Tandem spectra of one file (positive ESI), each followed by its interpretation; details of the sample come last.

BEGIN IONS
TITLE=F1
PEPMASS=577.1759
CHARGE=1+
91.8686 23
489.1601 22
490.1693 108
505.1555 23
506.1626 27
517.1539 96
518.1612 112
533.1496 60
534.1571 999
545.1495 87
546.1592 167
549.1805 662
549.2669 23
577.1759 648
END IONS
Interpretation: Level 4: C24H32O16 | [M+H]+. RT = 5.2 min.
Fragment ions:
  490.1693: C21H30O13+•
  517.1539: C22H29O14+ (C2H4O2 lost)
  518.1612: C22H30O14+•
  533.1496: C22H29O15+ (C2H4O lost)
  534.1571: C22H30O15+•
  545.1495: C23H29O15+ (CH4O lost)
  546.1592: C23H30O15+•
  549.1805: C23H33O15+ (CO lost)
  577.1759: C24H33O16+ precursor

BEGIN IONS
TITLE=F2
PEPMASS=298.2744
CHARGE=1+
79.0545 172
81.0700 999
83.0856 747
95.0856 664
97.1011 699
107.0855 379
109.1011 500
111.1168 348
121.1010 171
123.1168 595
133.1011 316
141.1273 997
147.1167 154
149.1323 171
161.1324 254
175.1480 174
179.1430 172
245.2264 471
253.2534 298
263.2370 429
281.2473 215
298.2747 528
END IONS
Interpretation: Ion formula C18H36NO2+; adduct and structure open. Class: Fatty Acyls. RT = 5.3 min.
Fragment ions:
  79.0545: C6H7+
  81.0700: C6H9+
  83.0856: C6H11+
  95.0856: C7H11+
  97.1011: C7H13+
  107.0855: C8H11+
  109.1011: C8H13+
  111.1168: C8H15+
  121.1010: C9H13+
  123.1168: C9H15+
  133.1011: C10H13+
  141.1273: C9H17O+
  147.1167: C11H15+
  149.1323: C11H17+
  161.1324: C12H17+
  245.2264: C18H29+ (2 H2O + NH3 lost)
  253.2534: C17H33O+ (CH3NO lost)
  263.2370: C18H31O+ (H2O + NH3 lost)
  281.2473: C18H33O2+ (NH3 lost)
  298.2747: C18H36NO2+ precursor

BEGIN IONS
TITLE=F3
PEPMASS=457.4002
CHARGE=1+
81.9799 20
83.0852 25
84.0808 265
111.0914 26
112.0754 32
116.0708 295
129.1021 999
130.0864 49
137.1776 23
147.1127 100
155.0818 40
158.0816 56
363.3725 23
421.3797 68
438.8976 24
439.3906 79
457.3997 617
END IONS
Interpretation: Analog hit: 3-hydroxytetradecanoyl lysine | CCCCCCCCCCCC(O)CC(=O)NC(CCCCN)C(=O)O | [M+H]+ | delta +84.0939 | +C6H12. Ion C26H53N2O4+, neutral C26H52N2O4. Treat the relationship as a lead only. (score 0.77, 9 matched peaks). RT = 5.3 min.
Fragment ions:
  83.0852: C6H11+
  84.0808: C5H10N+
  111.0914: C6H11N2+
  112.0754: C6H10NO+
  129.1021: C6H13N2O+
  130.0864: C6H12NO2+
  147.1127: C6H15N2O2+
  155.0818: C7H11N2O2+
  421.3797: C26H49N2O2+ (2 H2O lost)
  439.3906: C26H51N2O3+ (H2O lost)
  457.3997: C26H53N2O4+ precursor

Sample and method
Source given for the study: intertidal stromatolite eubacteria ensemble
Mass spectrometer: Q Exactive
Preparation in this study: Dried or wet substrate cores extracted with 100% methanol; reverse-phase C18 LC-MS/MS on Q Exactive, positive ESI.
Sample metadata: core depth: top; setting: Middle of pool; material: stromatolite substrate core; time: day 2; method: C18 reverse phase, positive ESI, Q Exactive; extract: methanol (100%)
Study: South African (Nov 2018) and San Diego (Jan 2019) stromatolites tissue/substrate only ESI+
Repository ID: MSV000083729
